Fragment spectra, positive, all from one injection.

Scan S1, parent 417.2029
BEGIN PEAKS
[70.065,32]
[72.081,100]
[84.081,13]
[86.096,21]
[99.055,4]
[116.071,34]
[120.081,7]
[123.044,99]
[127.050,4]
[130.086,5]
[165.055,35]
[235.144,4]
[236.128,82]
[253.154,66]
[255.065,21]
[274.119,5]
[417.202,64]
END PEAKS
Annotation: Ion C22H29N2O6+, likely [M+H]+ of C22H28N2O6; structure open. Class: Phenols. RT = 3.8 min.
Annotated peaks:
417.202: C22H29N2O6+ (precursor)
255.065: C15H11O4+
253.154: C13H21N2O3+
236.128: C13H18NO3+
235.144: C13H19N2O2+
165.055: C9H9O3+
130.086: C6H12NO2+
127.050: C5H7N2O2+
123.044: C7H7O2+
120.081: C8H10N+
116.071: C5H10NO2+
99.055: C4H7N2O+
86.096: C5H12N+
84.081: C5H10N+
72.081: C4H10N+
70.065: C4H8N+
Chance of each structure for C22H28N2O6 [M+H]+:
O=C(CCc1ccc(O)c(O)c1)NCCCCNC(=O)CCc1ccc(O)c(O)c1 (in silico), p=0.20
O=C(CCc1ccc(O)cc1O)NCCCCNC(=O)CCc1ccc(O)cc1O, p=0.04
none of these, p=0.76

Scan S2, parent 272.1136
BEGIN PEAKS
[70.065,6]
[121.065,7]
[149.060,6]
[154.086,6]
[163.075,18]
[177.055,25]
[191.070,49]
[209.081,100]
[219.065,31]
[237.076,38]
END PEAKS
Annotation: Ion C12H18NO6+, likely [M+NH4]+ of C12H14O6; structure open. RT = 3.9 min.
Annotated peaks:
237.076: C12H13O5+ (loss of H2O + NH3)
219.065: C12H11O4+ (loss of 2 H2O + NH3)
209.081: C11H13O4+ (loss of CH5NO2)
191.070: C11H11O3+ (loss of CH7NO3)
177.055: C10H9O3+ (loss of C2H9NO3)
163.075: C10H11O2+
154.086: C8H12NO2+
149.060: C9H9O2+
121.065: C8H9O+
Chance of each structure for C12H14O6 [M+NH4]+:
COc1ccc(C(O)C(=O)O)cc1CCC(=O)O, p=0.09
COc1cc(CCC(=O)O)ccc1C(O)C(=O)O, p=0.03
COc1cc(CCC(=O)O)cc(C(O)C(=O)O)c1, p=0.03
none of these, p=0.85

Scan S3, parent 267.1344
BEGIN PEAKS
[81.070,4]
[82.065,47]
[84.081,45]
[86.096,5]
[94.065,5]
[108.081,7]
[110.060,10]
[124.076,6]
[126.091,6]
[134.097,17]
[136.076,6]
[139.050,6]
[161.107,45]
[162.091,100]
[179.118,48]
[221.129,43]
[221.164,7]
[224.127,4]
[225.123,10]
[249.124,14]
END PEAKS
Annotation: Ion C13H19N2O4+, likely [M+H]+ of C13H18N2O4; structure open. RT = 3.9 min.
Annotated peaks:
225.123: C11H17N2O3+ (loss of C2H2O)
224.127: C12H18NO3+ (loss of HNCO)
221.129: C12H17N2O2+ (loss of CH2O2)
179.118: C10H15N2O+ (loss of C3H4O3)
162.091: C10H12NO+
161.107: C10H13N2+
139.050: C6H7N2O2+
136.076: C8H10NO+
134.097: C9H12N+
126.091: C7H12NO+
124.076: C7H10NO+
110.060: C6H8NO+
108.081: C7H10N+
94.065: C6H8N+
86.096: C5H12N+
84.081: C5H10N+
82.065: C5H8N+
81.070: C6H9+
Chance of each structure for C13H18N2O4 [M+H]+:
CC(=O)NC(CCCCn1cccc1C=O)C(=O)O (in silico), p=0.19
none of these, p=0.81

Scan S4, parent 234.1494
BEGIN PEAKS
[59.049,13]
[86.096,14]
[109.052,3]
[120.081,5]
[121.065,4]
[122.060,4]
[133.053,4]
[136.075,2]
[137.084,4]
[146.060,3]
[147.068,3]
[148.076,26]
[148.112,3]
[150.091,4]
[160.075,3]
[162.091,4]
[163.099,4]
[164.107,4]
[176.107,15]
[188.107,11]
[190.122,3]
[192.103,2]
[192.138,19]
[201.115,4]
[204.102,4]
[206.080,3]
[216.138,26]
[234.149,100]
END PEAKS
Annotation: The ion is C14H20NO2+. RT = 3.9 min.
Annotated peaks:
234.149: C14H20NO2+ (precursor)
216.138: C14H18NO+ (loss of H2O)
204.102: C12H14NO2+ (loss of C2H6)
201.115: C13H15NO+•
192.138: C12H18NO+ (loss of C2H2O)
190.122: C12H16NO+ (loss of C2H4O)
188.107: C12H14NO+ (loss of C2H6O)
176.107: C11H14NO+ (loss of C3H6O)
164.107: C10H14NO+ (loss of C4H6O)
163.099: C10H13NO+•
162.091: C10H12NO+ (loss of C4H8O)
160.075: C10H10NO+ (loss of C4H10O)
150.091: C9H12NO+ (loss of C5H8O)
148.112: C10H14N+ (loss of C4H6O2)
148.076: C9H10NO+ (loss of C5H10O)
147.068: C9H9NO+•
146.060: C9H8NO+ (loss of C5H12O)
137.084: C8H11NO+•
136.075: C8H10NO+ (loss of C6H10O)
133.053: C8H7NO+•
122.060: C7H8NO+
121.065: C8H9O+
120.081: C8H10N+
109.052: C6H7NO+•
86.096: C5H12N+
59.049: C3H7O+

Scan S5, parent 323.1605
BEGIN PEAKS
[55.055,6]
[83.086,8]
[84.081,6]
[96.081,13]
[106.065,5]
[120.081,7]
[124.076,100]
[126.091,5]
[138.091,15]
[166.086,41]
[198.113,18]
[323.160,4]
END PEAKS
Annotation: Best ion formula, uncertain: C16H23N2O5+. Another ion of the same compound would help confirm this. RT = 3.9 min.
Annotated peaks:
323.160: C16H23N2O5+ (precursor)
198.113: C10H16NO3+
166.086: C9H12NO2+
138.091: C8H12NO+
126.091: C7H12NO+
124.076: C7H10NO+
120.081: C8H10N+
106.065: C7H8N+
96.081: C6H10N+
84.081: C5H10N+
83.086: C6H11+
55.055: C4H7+

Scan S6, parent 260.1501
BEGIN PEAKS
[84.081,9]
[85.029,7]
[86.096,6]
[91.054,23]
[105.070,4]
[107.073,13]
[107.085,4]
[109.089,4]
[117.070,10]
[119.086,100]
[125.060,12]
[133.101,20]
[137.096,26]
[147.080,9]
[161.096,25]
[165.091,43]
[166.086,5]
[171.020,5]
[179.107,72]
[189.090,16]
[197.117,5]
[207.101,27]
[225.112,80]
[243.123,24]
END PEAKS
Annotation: Ion C12H22NO5+, likely [M+NH4]+ of C12H18O5; structure open. RT = 3.9 min.
Annotated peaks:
243.123: C12H19O5+ (loss of NH3)
225.112: C12H17O4+ (loss of H2O + NH3)
207.101: C12H15O3+ (loss of 2 H2O + NH3)
197.117: C11H17O3+ (loss of CH5NO2)
189.090: C12H13O2+ (loss of H9NO3)
179.107: C11H15O2+ (loss of CH7NO3)
166.086: C9H12NO2+ (loss of C3H10O3)
165.091: C10H13O2+ (loss of C2H9NO3)
161.096: C11H13O+ (loss of CH9NO4)
147.080: C10H11O+
137.096: C9H13O+
133.101: C10H13+
125.060: C7H9O2+
119.086: C9H11+
117.070: C9H9+
107.085: C8H11+
105.070: C8H9+
91.054: C7H7+
85.029: C4H5O2+

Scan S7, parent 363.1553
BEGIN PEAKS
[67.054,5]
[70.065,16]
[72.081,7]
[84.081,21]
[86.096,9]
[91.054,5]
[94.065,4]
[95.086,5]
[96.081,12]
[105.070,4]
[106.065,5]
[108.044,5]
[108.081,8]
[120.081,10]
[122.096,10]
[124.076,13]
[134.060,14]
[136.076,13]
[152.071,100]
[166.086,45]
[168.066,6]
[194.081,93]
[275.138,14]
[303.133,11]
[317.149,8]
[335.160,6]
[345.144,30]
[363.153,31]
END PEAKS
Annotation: Ion C18H23N2O6+, likely [M+H]+ of C18H22N2O6; structure open. RT = 3.9 min.
Annotated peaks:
363.153: C18H23N2O6+ (precursor)
345.144: C18H21N2O5+ (loss of H2O)
335.160: C17H23N2O5+ (loss of CO)
317.149: C17H21N2O4+ (loss of CH2O2)
303.133: C16H19N2O4+ (loss of C2H4O2)
275.138: C15H19N2O3+ (loss of C3H4O3)
194.081: C10H12NO3+
168.066: C8H10NO3+
166.086: C9H12NO2+
152.071: C8H10NO2+
136.076: C8H10NO+
134.060: C8H8NO+
124.076: C7H10NO+
122.096: C8H12N+
120.081: C8H10N+
108.081: C7H10N+
108.044: C6H6NO+
106.065: C7H8N+
105.070: C8H9+
96.081: C6H10N+
95.086: C7H11+
94.065: C6H8N+
91.054: C7H7+
86.096: C5H12N+
84.081: C5H10N+
72.081: C4H10N+
70.065: C4H8N+
67.054: C5H7+

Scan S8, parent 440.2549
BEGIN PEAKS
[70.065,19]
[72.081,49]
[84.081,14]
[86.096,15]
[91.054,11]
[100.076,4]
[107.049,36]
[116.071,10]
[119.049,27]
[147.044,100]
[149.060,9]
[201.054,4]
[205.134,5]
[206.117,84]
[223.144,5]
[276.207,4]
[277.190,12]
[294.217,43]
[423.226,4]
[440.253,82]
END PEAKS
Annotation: Ion C25H34N3O4+, likely [M+H]+ of C25H33N3O4; structure open. RT = 4.0 min.
Annotated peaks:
440.253: C25H34N3O4+ (precursor)
423.226: C25H31N2O4+ (loss of NH3)
294.217: C16H28N3O2+
277.190: C16H25N2O2+
276.207: C16H26N3O+
223.144: C12H19N2O2+
206.117: C12H16NO2+
205.134: C12H17N2O+
201.054: C12H9O3+
149.060: C9H9O2+
147.044: C9H7O2+
119.049: C8H7O+
116.071: C5H10NO2+
107.049: C7H7O+
100.076: C5H10NO+
91.054: C7H7+
86.096: C5H12N+
84.081: C5H10N+
72.081: C4H10N+
70.065: C4H8N+
Chance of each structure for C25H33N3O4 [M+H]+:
O=C(C=Cc1ccc(O)cc1)NCCCCNCCCNC(=O)CCc1ccc(O)cc1 (in silico), p=0.06
NCCCCN(CCCNC(=O)CCc1ccc(O)cc1)C(=O)C=Cc1ccc(O)cc1 (in silico), p=0.04
none of these, p=0.90

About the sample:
Source: Mus musculus
Instrument: Q Exactive
Method: Q Exactive
Material: feces
Strain: C57BL/6J
Project: Hyperglycemic Gut Antibiotic Resilience
Accession: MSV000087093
